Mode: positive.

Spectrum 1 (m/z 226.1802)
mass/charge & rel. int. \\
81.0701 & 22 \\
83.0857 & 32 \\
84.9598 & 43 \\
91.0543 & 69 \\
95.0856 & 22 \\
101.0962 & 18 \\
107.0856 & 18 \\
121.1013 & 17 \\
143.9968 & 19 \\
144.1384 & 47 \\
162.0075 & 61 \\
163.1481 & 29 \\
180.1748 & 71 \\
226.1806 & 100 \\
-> Ion formula C13H24NO2+; adduct and structure open. tR 552 s.
Ranked candidates: 13-amino-13-oxotridecanoic acid, NC(=O)CCCCCCCCCCCC(=O)O as [M+H-H2O]+ (in silico): 0.07 | 12-cyanododecanoic acid, N#CCCCCCCCCCCCC(=O)O as [M+H]+: 0.04 | something else: 0.89
Peaks: m/z 226.1806 C13H24NO2+ (precursor) | m/z 180.1748 C12H22N+ (CH2O2 lost) | m/z 163.1481 C12H19+ (CH5NO2 lost) | m/z 144.1384 C8H18NO+ (C5H6O lost) | m/z 121.1013 C9H13+ | m/z 107.0856 C8H11+ | m/z 101.0962 C6H13O+ | m/z 95.0856 C7H11+ | m/z 91.0543 C7H7+ | m/z 83.0857 C6H11+ | m/z 81.0701 C6H9+

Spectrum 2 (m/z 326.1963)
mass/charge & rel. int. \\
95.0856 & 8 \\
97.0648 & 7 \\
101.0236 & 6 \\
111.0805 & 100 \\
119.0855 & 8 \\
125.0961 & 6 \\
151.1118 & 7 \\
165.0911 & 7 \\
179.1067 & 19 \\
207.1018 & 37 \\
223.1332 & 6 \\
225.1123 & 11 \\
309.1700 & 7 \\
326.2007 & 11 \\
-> C17H28NO5+; most likely C17H24O5 as [M+NH4]+. No structure assigned. tR 587 s.
Peaks: m/z 309.1700 C17H25O5+ (NH3 lost) | m/z 225.1123 C12H17O4+ | m/z 223.1332 C13H19O3+ | m/z 207.1018 C12H15O3+ | m/z 179.1067 C11H15O2+ | m/z 165.0911 C10H13O2+ | m/z 151.1118 C10H15O+ | m/z 125.0961 C8H13O+ | m/z 119.0855 C9H11+ | m/z 111.0805 C7H11O+ | m/z 101.0236 C4H5O3+ | m/z 97.0648 C6H9O+ | m/z 95.0856 C7H11+

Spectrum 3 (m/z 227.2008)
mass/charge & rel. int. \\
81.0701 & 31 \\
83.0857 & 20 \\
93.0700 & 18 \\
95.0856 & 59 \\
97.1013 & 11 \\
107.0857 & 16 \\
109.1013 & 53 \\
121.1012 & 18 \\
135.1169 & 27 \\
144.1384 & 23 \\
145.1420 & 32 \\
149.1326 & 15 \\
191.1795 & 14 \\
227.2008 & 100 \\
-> C14H27O2+; most likely C14H26O2 as [M+H]+. No structure assigned. tR 599 s.
Ranked candidates for C14H26O2 [M+H]+: 14-hydroxytetradec-9-en-2-one, CC(=O)CCCCCCC=CCCCCO: 0.26 | something else: 0.74
Peaks: m/z 227.2008 C14H27O2+ (precursor) | m/z 191.1795 C14H23+ (2 H2O lost) | m/z 149.1326 C11H17+ (C3H10O2 lost) | m/z 121.1012 C9H13+ | m/z 109.1013 C8H13+ | m/z 107.0857 C8H11+ | m/z 97.1013 C7H13+ | m/z 95.0856 C7H11+ | m/z 93.0700 C7H9+ | m/z 83.0857 C6H11+ | m/z 81.0701 C6H9+

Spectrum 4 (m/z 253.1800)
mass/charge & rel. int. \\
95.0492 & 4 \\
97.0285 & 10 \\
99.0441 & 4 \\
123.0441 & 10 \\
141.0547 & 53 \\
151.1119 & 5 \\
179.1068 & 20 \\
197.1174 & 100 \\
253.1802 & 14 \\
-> C15H25O3+; most likely C15H24O3 as [M+H]+. No structure assigned. tR 596 s.
Ranked candidates for C15H24O3 [M+H]+: 5,7-ditert-butyl-8-oxabicyclo[3.2.1]octane-3,6-dione, CC(C)(C)C1C(=O)C2(C(C)(C)C)CC(=O)CC1O2: 0.09 | CC(C)(C)CC(=O)C=CC=CC(=O)OC(C)(C)C (in silico): 0.04 | something else: 0.87
Peaks: m/z 253.1802 C15H25O3+ (precursor) | m/z 197.1174 C11H17O3+ (C4H8 lost) | m/z 179.1068 C11H15O2+ (C4H10O lost) | m/z 151.1119 C10H15O+ | m/z 141.0547 C7H9O3+ | m/z 123.0441 C7H7O2+ | m/z 97.0285 C5H5O2+ | m/z 95.0492 C6H7O+

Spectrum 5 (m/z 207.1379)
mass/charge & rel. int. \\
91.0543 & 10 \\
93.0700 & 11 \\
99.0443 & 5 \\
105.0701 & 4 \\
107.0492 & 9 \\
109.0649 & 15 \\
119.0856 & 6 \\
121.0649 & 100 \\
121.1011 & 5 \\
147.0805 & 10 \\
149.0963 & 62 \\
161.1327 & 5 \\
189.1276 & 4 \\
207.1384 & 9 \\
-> Ion formula C13H19O2+; adduct and structure open. tR 558 s.
Peaks: m/z 207.1384 C13H19O2+ (precursor) | m/z 161.1327 C12H17+ (CH2O2 lost) | m/z 149.0963 C10H13O+ (C3H6O lost) | m/z 147.0805 C10H11O+ (C3H8O lost) | m/z 121.1011 C9H13+ (C4H6O2 lost) | m/z 121.0649 C8H9O+ (C5H10O lost) | m/z 119.0856 C9H11+ (C4H8O2 lost) | m/z 109.0649 C7H9O+ (C6H10O lost) | m/z 107.0492 C7H7O+ | m/z 105.0701 C8H9+ | m/z 99.0443 C5H7O2+ | m/z 93.0700 C7H9+ | m/z 91.0543 C7H7+

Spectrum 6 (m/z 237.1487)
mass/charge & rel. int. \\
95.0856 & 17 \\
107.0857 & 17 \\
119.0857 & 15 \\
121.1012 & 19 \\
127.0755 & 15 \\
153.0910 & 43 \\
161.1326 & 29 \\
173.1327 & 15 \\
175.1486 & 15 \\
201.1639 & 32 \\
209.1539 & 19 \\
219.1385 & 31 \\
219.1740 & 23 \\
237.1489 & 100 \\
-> Ion formula C14H21O3+; adduct and structure open. tR 600 s.
Peaks: m/z 237.1489 C14H21O3+ (precursor) | m/z 219.1385 C14H19O2+ (H2O lost) | m/z 209.1539 C13H21O2+ (CO lost) | m/z 175.1486 C13H19+ (CH2O3 lost) | m/z 173.1327 C13H17+ (CH2O2 + H2O lost) | m/z 161.1326 C12H17+ (C2H4O3 lost) | m/z 153.0910 C9H13O2+ (C5H8O lost) | m/z 127.0755 C7H11O2+ | m/z 121.1012 C9H13+ | m/z 119.0857 C9H11+ | m/z 107.0857 C8H11+ | m/z 95.0856 C7H11+

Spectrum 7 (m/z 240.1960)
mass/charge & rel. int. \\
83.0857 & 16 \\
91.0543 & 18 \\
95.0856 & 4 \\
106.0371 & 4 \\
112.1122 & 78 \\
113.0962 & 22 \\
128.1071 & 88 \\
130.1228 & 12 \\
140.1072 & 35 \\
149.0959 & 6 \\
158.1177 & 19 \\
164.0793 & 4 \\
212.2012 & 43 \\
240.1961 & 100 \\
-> Ion formula C14H26NO2+; adduct and structure open. tR 545 s.
Peaks: m/z 240.1961 C14H26NO2+ (precursor) | m/z 212.2012 C13H26NO+ (CO lost) | m/z 158.1177 C8H16NO2+ (C6H10 lost) | m/z 140.1072 C8H14NO+ | m/z 130.1228 C7H16NO+ | m/z 128.1071 C7H14NO+ | m/z 113.0962 C7H13O+ | m/z 112.1122 C7H14N+ | m/z 95.0856 C7H11+ | m/z 91.0543 C7H7+ | m/z 83.0857 C6H11+

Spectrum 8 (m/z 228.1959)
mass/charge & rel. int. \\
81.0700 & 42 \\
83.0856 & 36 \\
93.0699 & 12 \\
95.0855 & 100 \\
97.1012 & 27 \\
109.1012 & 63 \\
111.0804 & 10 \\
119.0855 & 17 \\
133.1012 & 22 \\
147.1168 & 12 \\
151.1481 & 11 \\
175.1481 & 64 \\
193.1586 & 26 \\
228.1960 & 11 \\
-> Ion formula C13H26NO2+; adduct and structure open. Likely class: Fatty Acyls. tR 562 s.
Peaks: m/z 228.1960 C13H26NO2+ (precursor) | m/z 193.1586 C13H21O+ (H2O + NH3 lost) | m/z 175.1481 C13H19+ (2 H2O + NH3 lost) | m/z 151.1481 C11H19+ (C2H7NO2 lost) | m/z 147.1168 C11H15+ (C2H11NO2 lost) | m/z 133.1012 C10H13+ (C3H13NO2 lost) | m/z 119.0855 C9H11+ | m/z 111.0804 C7H11O+ | m/z 109.1012 C8H13+ | m/z 97.1012 C7H13+ | m/z 95.0855 C7H11+ | m/z 93.0699 C7H9+ | m/z 83.0856 C6H11+ | m/z 81.0700 C6H9+

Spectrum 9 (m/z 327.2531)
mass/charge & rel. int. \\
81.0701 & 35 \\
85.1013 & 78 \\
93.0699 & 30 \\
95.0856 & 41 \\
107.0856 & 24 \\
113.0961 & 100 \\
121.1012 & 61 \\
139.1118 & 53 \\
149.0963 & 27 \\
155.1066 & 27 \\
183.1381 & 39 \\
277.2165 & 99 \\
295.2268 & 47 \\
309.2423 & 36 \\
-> C19H35O4+; most likely C19H34O4 as [M+H]+. No structure assigned. Likely class: Fatty Acyls. tR 578 s.
Peaks: m/z 309.2423 C19H33O3+ (H2O lost) | m/z 295.2268 C18H31O3+ (CH4O lost) | m/z 277.2165 C18H29O2+ (CH6O2 lost) | m/z 183.1381 C11H19O2+ | m/z 155.1066 C9H15O2+ | m/z 149.0963 C10H13O+ | m/z 139.1118 C9H15O+ | m/z 121.1012 C9H13+ | m/z 113.0961 C7H13O+ | m/z 107.0856 C8H11+ | m/z 95.0856 C7H11+ | m/z 93.0699 C7H9+ | m/z 85.1013 C6H13+ | m/z 81.0701 C6H9+

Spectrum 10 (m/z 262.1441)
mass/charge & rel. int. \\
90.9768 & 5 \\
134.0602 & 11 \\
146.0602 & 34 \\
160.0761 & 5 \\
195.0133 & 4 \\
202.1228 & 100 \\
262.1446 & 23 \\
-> Ion formula C15H20NO3+; adduct and structure open. Likely class: Carboxylic acids and derivatives. tR 538 s.
Peaks: m/z 262.1446 C15H20NO3+ (precursor) | m/z 202.1228 C13H16NO+ (C2H4O2 lost) | m/z 160.0761 C10H10NO+ | m/z 146.0602 C9H8NO+ | m/z 134.0602 C8H8NO+

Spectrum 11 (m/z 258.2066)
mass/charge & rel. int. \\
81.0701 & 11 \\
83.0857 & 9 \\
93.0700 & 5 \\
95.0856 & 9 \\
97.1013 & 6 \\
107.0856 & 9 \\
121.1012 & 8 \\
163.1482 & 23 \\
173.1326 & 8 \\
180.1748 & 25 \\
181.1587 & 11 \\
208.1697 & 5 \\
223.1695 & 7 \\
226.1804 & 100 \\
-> Ion formula C14H28NO3+; adduct and structure open. Likely class: Fatty Acyls. tR 551 s.
Peaks: m/z 226.1804 C13H24NO2+ (CH4O lost) | m/z 223.1695 C14H23O2+ (H2O + NH3 lost) | m/z 208.1697 C13H22NO+ (CH6O2 lost) | m/z 181.1587 C12H21O+ (C2H7NO2 lost) | m/z 180.1748 C12H22N+ (C2H6O3 lost) | m/z 173.1326 C13H17+ (CH11NO3 lost) | m/z 163.1482 C12H19+ (C2H9NO3 lost) | m/z 121.1012 C9H13+ | m/z 107.0856 C8H11+ | m/z 97.1013 C7H13+ | m/z 95.0856 C7H11+ | m/z 93.0700 C7H9+ | m/z 83.0857 C6H11+ | m/z 81.0701 C6H9+

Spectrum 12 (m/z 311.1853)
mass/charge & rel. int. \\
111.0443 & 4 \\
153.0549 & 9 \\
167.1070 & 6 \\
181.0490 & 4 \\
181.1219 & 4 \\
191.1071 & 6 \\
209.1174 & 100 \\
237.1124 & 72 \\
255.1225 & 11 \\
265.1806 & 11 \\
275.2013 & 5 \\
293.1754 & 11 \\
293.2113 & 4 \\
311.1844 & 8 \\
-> Best ion formula, uncertain: C17H27O5+. tR 564 s.
Peaks: m/z 311.1844 C17H27O5+ (precursor) | m/z 293.1754 C17H25O4+ (H2O lost) | m/z 265.1806 C16H25O3+ (CH2O2 lost) | m/z 255.1225 C13H19O5+ (C4H8 lost) | m/z 237.1124 C13H17O4+ (C4H10O lost) | m/z 209.1174 C12H17O3+ | m/z 191.1071 C12H15O2+ | m/z 181.0490 C9H9O4+ | m/z 167.1070 C10H15O2+ | m/z 153.0549 C8H9O3+

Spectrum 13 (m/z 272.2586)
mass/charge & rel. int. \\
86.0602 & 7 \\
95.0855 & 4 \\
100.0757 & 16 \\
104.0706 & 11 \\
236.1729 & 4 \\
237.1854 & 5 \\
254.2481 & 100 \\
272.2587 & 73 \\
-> C16H34NO2+; most likely C16H33NO2 as [M+H]+. No structure assigned. tR 542 s.
Ranked candidates for C16H33NO2 [M+H]+: CCCCCCCCCCCCN1CCOC(O)C1 (in silico): 0.11 | something else: 0.89
Peaks: m/z 272.2587 C16H34NO2+ (precursor) | m/z 254.2481 C16H32NO+ (H2O lost) | m/z 104.0706 C4H10NO2+ | m/z 100.0757 C5H10NO+ | m/z 86.0602 C4H8NO+

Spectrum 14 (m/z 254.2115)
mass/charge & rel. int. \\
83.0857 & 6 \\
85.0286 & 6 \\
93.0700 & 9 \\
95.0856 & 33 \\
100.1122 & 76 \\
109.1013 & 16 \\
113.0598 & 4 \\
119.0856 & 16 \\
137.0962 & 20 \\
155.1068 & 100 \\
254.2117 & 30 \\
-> Ion formula C15H28NO2+; adduct and structure open. tR 565 s.
Peaks: m/z 254.2117 C15H28NO2+ (precursor) | m/z 155.1068 C9H15O2+ (C6H13N lost) | m/z 137.0962 C9H13O+ | m/z 119.0856 C9H11+ | m/z 109.1013 C8H13+ | m/z 100.1122 C6H14N+ | m/z 95.0856 C7H11+ | m/z 93.0700 C7H9+ | m/z 85.0286 C4H5O2+ | m/z 83.0857 C6H11+

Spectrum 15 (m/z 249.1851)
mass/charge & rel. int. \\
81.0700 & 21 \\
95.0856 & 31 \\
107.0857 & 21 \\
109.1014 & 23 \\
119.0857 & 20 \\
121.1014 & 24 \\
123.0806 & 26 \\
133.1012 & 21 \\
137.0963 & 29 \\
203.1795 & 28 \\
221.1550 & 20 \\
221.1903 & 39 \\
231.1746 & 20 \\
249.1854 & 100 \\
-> Ion formula C16H25O2+; adduct and structure open. tR 572 s.
Peaks: m/z 249.1854 C16H25O2+ (precursor) | m/z 231.1746 C16H23O+ (H2O lost) | m/z 221.1903 C15H25O+ (CO lost) | m/z 203.1795 C15H23+ (CH2O2 lost) | m/z 137.0963 C9H13O+ | m/z 133.1012 C10H13+ | m/z 123.0806 C8H11O+ | m/z 121.1014 C9H13+ | m/z 119.0857 C9H11+ | m/z 109.1014 C8H13+ | m/z 107.0857 C8H11+ | m/z 95.0856 C7H11+ | m/z 81.0700 C6H9+

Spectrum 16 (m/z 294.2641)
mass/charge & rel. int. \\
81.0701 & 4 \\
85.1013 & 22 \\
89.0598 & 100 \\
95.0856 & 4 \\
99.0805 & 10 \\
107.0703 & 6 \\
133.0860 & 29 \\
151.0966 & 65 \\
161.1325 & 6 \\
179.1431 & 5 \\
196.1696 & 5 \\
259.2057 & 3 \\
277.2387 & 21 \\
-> C15H36NO4+; most likely C15H32O4 as [M+NH4]+. No structure assigned. Likely class: Organooxygen compounds. tR 601 s.
Ranked candidates for C15H32O4 [M+NH4]+: 2-[2-(2-nonoxyethoxy)ethoxy]ethanol, CCCCCCCCCOCCOCCOCCO: 0.45 | 2-[2-[2-(7-methyloctoxy)ethoxy]ethoxy]ethanol, CC(C)CCCCCCOCCOCCOCCO: 0.04 | something else: 0.51
Peaks: m/z 196.1696 C12H22NO+ (C3H14O3 lost) | m/z 161.1325 C12H17+ | m/z 151.0966 C6H15O4+ | m/z 107.0703 C4H11O3+ | m/z 99.0805 C6H11O+ | m/z 95.0856 C7H11+ | m/z 85.1013 C6H13+

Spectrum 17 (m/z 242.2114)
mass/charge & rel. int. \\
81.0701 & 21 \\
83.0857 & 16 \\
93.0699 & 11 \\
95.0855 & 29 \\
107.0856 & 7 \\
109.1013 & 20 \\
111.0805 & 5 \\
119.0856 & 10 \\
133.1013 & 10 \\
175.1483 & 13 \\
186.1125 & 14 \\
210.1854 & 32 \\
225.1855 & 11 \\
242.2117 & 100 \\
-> Ion formula C14H28NO2+; adduct and structure open. tR 563 s.
Peaks: m/z 242.2117 C14H28NO2+ (precursor) | m/z 225.1855 C14H25O2+ (NH3 lost) | m/z 210.1854 C13H24NO+ (CH4O lost) | m/z 175.1483 C13H19+ (CH9NO2 lost) | m/z 133.1013 C10H13+ | m/z 119.0856 C9H11+ | m/z 111.0805 C7H11O+ | m/z 109.1013 C8H13+ | m/z 107.0856 C8H11+ | m/z 95.0855 C7H11+ | m/z 93.0699 C7H9+ | m/z 83.0857 C6H11+ | m/z 81.0701 C6H9+

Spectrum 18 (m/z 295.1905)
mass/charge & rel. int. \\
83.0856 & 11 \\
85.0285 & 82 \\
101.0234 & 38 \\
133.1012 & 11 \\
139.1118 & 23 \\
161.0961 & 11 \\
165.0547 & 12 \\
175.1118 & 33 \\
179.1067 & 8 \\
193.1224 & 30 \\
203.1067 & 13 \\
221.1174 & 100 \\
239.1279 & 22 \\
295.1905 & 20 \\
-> C17H27O4+; most likely C17H26O4 as [M+H]+. No structure assigned. tR 579 s.
Peaks: m/z 295.1905 C17H27O4+ (precursor) | m/z 239.1279 C13H19O4+ (C4H8 lost) | m/z 221.1174 C13H17O3+ (C4H10O lost) | m/z 193.1224 C12H17O2+ | m/z 179.1067 C11H15O2+ | m/z 175.1118 C12H15O+ | m/z 165.0547 C9H9O3+ | m/z 161.0961 C11H13O+ | m/z 139.1118 C9H15O+ | m/z 133.1012 C10H13+ | m/z 101.0234 C4H5O3+ | m/z 85.0285 C4H5O2+ | m/z 83.0856 C6H11+

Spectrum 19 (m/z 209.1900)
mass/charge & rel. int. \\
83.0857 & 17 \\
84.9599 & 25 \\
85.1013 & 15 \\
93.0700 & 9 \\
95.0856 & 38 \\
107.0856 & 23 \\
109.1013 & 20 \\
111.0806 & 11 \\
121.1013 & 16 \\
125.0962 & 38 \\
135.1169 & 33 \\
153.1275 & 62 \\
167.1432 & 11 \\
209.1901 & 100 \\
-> Ion formula C14H25O+; adduct and structure open. tR 567 s.
Peaks: m/z 209.1901 C14H25O+ (precursor) | m/z 167.1432 C11H19O+ (C3H6 lost) | m/z 153.1275 C10H17O+ (C4H8 lost) | m/z 135.1169 C10H15+ (C4H10O lost) | m/z 125.0962 C8H13O+ (C6H12 lost) | m/z 121.1013 C9H13+ (C5H12O lost) | m/z 111.0806 C7H11O+ (C7H14 lost) | m/z 109.1013 C8H13+ | m/z 107.0856 C8H11+ | m/z 95.0856 C7H11+ | m/z 93.0700 C7H9+ | m/z 85.1013 C6H13+ | m/z 83.0857 C6H11+

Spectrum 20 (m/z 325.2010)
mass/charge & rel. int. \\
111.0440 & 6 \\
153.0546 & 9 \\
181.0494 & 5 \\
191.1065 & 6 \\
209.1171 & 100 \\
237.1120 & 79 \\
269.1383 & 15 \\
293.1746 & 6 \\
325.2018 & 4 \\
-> C18H29O5+; most likely C18H28O5 as [M+H]+. No structure assigned. tR 605 s.
Peaks: m/z 325.2018 C18H29O5+ (precursor) | m/z 293.1746 C17H25O4+ (CH4O lost) | m/z 269.1383 C14H21O5+ (C4H8 lost) | m/z 237.1120 C13H17O4+ (C5H12O lost) | m/z 209.1171 C12H17O3+ | m/z 191.1065 C12H15O2+ | m/z 181.0494 C9H9O4+ | m/z 153.0546 C8H9O3+ | m/z 111.0440 C6H7O2+

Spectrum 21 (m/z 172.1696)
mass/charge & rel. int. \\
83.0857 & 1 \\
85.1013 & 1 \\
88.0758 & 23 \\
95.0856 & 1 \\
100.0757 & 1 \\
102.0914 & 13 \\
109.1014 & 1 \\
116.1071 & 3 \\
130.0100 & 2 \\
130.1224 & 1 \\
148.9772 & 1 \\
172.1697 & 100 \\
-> C10H22NO+; most likely C10H21NO as [M+H]+. No structure assigned. tR 542 s.
Ranked candidates for C10H21NO [M+H]+: Decanamide, CCCCCCCCCC(N)=O: 0.20 | something else: 0.80
Peaks: m/z 172.1697 C10H22NO+ (precursor) | m/z 116.1071 C6H14NO+ (C4H8 lost) | m/z 109.1014 C8H13+ (C2H9NO lost) | m/z 102.0914 C5H12NO+ (C5H10 lost) | m/z 100.0757 C5H10NO+ (C5H12 lost) | m/z 95.0856 C7H11+ (C3H11NO lost) | m/z 88.0758 C4H10NO+ (C6H12 lost) | m/z 85.1013 C6H13+ (C4H9NO lost)

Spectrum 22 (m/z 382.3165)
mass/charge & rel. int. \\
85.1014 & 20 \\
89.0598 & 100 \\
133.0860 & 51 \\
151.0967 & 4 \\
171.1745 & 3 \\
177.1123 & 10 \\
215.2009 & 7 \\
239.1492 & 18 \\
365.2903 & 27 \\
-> C19H44NO6+; most likely C19H40O6 as [M+NH4]+. No structure assigned. Likely class: Organooxygen compounds. tR 602 s.
Ranked candidates for C19H40O6 [M+NH4]+: 3,6,9,12,15-Pentaoxatetracosan-1-ol, CCCCCCCCCOCCOCCOCCOCCOCCO: 0.30 | CC(C)CCCCCCOCCOCCOCCOCCOCCO: 0.05 | CCCCCC(C)CCOCCOCCOCCOCCOCCO: 0.03 | something else: 0.62
Peaks: m/z 365.2903 C19H41O6+ (NH3 lost) | m/z 239.1492 C10H23O6+ | m/z 177.1123 C8H17O4+ | m/z 133.0860 C6H13O3+ | m/z 89.0598 C4H9O2+ | m/z 85.1014 C6H13+

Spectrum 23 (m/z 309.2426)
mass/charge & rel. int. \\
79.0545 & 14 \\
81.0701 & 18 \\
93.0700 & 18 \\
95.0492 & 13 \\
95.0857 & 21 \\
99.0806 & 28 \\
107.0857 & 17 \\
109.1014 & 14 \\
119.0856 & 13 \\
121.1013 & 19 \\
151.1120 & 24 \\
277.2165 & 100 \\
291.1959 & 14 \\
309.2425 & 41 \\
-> Ion formula C19H33O3+; adduct and structure open. Likely class: Fatty Acyls. tR 576 s.
Peaks: m/z 309.2425 C19H33O3+ (precursor) | m/z 277.2165 C18H29O2+ (CH4O lost) | m/z 151.1120 C10H15O+ | m/z 121.1013 C9H13+ | m/z 119.0856 C9H11+ | m/z 109.1014 C8H13+ | m/z 107.0857 C8H11+ | m/z 99.0806 C6H11O+ | m/z 95.0857 C7H11+ | m/z 95.0492 C6H7O+ | m/z 93.0700 C7H9+ | m/z 81.0701 C6H9+ | m/z 79.0545 C6H7+

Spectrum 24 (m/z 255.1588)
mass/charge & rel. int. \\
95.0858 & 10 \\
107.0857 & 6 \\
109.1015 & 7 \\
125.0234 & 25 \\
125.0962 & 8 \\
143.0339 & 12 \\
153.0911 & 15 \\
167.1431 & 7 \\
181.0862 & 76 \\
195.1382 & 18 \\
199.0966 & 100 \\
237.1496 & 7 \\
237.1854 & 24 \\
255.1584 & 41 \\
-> Ion formula C14H23O4+; adduct and structure open. tR 539 s.
Peaks: m/z 255.1584 C14H23O4+ (precursor) | m/z 237.1496 C14H21O3+ (H2O lost) | m/z 199.0966 C10H15O4+ (C4H8 lost) | m/z 195.1382 C12H19O2+ (C2H4O2 lost) | m/z 181.0862 C10H13O3+ (C4H10O lost) | m/z 167.1431 C11H19O+ (C3H4O3 lost) | m/z 153.0911 C9H13O2+ | m/z 143.0339 C6H7O4+ | m/z 125.0962 C8H13O+ | m/z 125.0234 C6H5O3+ | m/z 109.1015 C8H13+ | m/z 107.0857 C8H11+ | m/z 95.0858 C7H11+

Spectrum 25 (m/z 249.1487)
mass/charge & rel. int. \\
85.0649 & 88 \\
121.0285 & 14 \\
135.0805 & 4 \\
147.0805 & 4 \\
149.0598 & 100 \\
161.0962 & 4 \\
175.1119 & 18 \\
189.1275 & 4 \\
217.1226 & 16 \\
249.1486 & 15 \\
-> Ion formula C15H21O3+; adduct and structure open. tR 591 s.
Peaks: m/z 249.1486 C15H21O3+ (precursor) | m/z 217.1226 C14H17O2+ (CH4O lost) | m/z 189.1275 C13H17O+ (C2H4O2 lost) | m/z 175.1119 C12H15O+ (C3H6O2 lost) | m/z 161.0962 C11H13O+ (C4H8O2 lost) | m/z 149.0598 C9H9O2+ | m/z 147.0805 C10H11O+ | m/z 121.0285 C7H5O2+ | m/z 85.0649 C5H9O+

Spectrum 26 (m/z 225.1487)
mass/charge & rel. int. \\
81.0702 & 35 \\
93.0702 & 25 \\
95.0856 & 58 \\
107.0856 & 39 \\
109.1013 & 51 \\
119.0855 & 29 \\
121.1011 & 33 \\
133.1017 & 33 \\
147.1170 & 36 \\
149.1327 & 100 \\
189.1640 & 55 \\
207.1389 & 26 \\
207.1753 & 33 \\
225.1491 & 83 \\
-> Ion formula C13H21O3+; adduct and structure open. tR 569 s.
Peaks: m/z 225.1491 C13H21O3+ (precursor) | m/z 207.1389 C13H19O2+ (H2O lost) | m/z 149.1327 C11H17+ (C2H4O3 lost) | m/z 147.1170 C11H15+ (C2H6O3 lost) | m/z 133.1017 C10H13+ (C3H8O3 lost) | m/z 121.1011 C9H13+ | m/z 119.0855 C9H11+ | m/z 109.1013 C8H13+ | m/z 107.0856 C8H11+ | m/z 95.0856 C7H11+ | m/z 93.0702 C7H9+ | m/z 81.0702 C6H9+

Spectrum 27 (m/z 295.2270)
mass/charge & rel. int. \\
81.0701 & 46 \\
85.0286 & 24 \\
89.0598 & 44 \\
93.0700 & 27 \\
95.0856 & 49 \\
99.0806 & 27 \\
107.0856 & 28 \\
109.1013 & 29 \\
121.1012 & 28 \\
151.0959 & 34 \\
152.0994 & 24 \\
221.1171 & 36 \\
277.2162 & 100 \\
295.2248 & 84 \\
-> Unassigned. tR 599 s.

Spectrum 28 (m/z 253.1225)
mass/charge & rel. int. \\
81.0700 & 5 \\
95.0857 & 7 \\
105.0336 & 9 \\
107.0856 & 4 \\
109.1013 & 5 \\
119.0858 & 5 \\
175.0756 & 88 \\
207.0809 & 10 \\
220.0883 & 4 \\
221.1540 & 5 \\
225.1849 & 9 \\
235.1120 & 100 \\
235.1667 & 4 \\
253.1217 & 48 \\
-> C17H17O2+; most likely C17H16O2 as [M+H]+. No structure assigned. tR 590 s.
Peaks: m/z 253.1217 C17H17O2+ (precursor) | m/z 235.1120 C17H15O+ (H2O lost) | m/z 207.0809 C15H11O+ (C2H6O lost) | m/z 175.0756 C11H11O2+ (C6H6 lost) | m/z 119.0858 C9H11+ | m/z 107.0856 C8H11+ | m/z 105.0336 C7H5O+ | m/z 95.0857 C7H11+ | m/z 81.0700 C6H9+

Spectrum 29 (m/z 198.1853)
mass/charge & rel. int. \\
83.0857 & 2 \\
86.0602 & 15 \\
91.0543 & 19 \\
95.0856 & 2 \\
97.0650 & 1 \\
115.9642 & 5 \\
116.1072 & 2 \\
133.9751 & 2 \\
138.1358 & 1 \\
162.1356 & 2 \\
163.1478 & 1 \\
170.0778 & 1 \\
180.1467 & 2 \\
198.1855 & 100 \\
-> Ion formula C12H24NO+; adduct and structure open. May be an in-source fragment. tR 587 s.
Peaks: m/z 198.1855 C12H24NO+ (precursor) | m/z 163.1478 C12H19+ (H2O + NH3 lost) | m/z 116.1072 C6H14NO+ (C6H10 lost) | m/z 97.0650 C6H9O+ | m/z 95.0856 C7H11+ | m/z 91.0543 C7H7+ | m/z 86.0602 C4H8NO+ | m/z 83.0857 C6H11+

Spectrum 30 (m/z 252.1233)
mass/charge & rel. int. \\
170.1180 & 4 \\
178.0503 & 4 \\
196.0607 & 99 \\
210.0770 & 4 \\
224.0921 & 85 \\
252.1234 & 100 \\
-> Ion formula C13H18NO4+; adduct and structure open. Likely class: Pyridines and derivatives. tR 537 s.
Peaks: m/z 252.1234 C13H18NO4+ (precursor) | m/z 224.0921 C11H14NO4+ (C2H4 lost) | m/z 210.0770 C10H12NO4+ (C3H6 lost) | m/z 196.0607 C9H10NO4+ (C4H8 lost) | m/z 178.0503 C9H8NO3+ (C4H10O lost) | m/z 170.1180 C9H16NO2+ (C4H2O2 lost)

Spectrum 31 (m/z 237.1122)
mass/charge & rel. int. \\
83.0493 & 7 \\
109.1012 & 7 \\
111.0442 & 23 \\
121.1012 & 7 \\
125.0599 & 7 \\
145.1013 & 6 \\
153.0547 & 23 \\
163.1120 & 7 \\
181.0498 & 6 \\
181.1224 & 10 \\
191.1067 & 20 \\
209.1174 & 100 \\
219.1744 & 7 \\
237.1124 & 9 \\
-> Ion formula C13H17O4+; adduct and structure open. tR 553 s.
Peaks: m/z 237.1124 C13H17O4+ (precursor) | m/z 209.1174 C12H17O3+ (CO lost) | m/z 191.1067 C12H15O2+ (CH2O2 lost) | m/z 181.1224 C11H17O2+ (C2O2 lost) | m/z 181.0498 C9H9O4+ (C4H8 lost) | m/z 163.1120 C11H15O+ (C2H2O3 lost) | m/z 153.0547 C8H9O3+ (C5H8O lost) | m/z 145.1013 C11H13+ (C2H4O4 lost) | m/z 125.0599 C7H9O2+ | m/z 121.1012 C9H13+ | m/z 111.0442 C6H7O2+ | m/z 109.1012 C8H13+ | m/z 83.0493 C5H7O+

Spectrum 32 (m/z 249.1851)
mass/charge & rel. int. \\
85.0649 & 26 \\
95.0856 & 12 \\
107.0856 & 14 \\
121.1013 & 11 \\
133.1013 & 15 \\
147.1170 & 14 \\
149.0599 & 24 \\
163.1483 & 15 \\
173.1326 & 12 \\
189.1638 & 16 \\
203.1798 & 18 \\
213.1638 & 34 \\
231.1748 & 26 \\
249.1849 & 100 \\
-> Ion formula C16H25O2+; adduct and structure open. tR 597 s.
Peaks: m/z 249.1849 C16H25O2+ (precursor) | m/z 231.1748 C16H23O+ (H2O lost) | m/z 213.1638 C16H21+ (2 H2O lost) | m/z 203.1798 C15H23+ (CH2O2 lost) | m/z 189.1638 C14H21+ (C2H4O2 lost) | m/z 173.1326 C13H17+ (C3H8O2 lost) | m/z 163.1483 C12H19+ (C4H6O2 lost) | m/z 149.0599 C9H9O2+ | m/z 147.1170 C11H15+ | m/z 133.1013 C10H13+ | m/z 121.1013 C9H13+ | m/z 107.0856 C8H11+ | m/z 95.0856 C7H11+ | m/z 85.0649 C5H9O+

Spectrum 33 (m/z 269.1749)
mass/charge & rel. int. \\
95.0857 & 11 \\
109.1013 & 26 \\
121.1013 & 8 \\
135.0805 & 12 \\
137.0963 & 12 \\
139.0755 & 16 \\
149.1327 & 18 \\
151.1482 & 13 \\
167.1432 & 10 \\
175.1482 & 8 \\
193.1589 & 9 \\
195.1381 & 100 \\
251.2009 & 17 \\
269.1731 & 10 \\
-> C15H25O4+; most likely C15H24O4 as [M+H]+. No structure assigned. tR 590 s.
Peaks: m/z 269.1731 C15H25O4+ (precursor) | m/z 195.1381 C12H19O2+ (C3H6O2 lost) | m/z 193.1589 C13H21O+ (C2H4O3 lost) | m/z 175.1482 C13H19+ (C2H6O4 lost) | m/z 167.1432 C11H19O+ | m/z 151.1482 C11H19+ | m/z 149.1327 C11H17+ | m/z 139.0755 C8H11O2+ | m/z 137.0963 C9H13O+ | m/z 135.0805 C9H11O+ | m/z 121.1013 C9H13+ | m/z 109.1013 C8H13+ | m/z 95.0857 C7H11+

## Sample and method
Source given for the study: environmental samples
Instrument: Q Exactive
Sample: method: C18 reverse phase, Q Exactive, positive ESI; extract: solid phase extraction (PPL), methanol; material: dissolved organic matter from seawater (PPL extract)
Title: Lab ETNP 2017 and 2018
Repository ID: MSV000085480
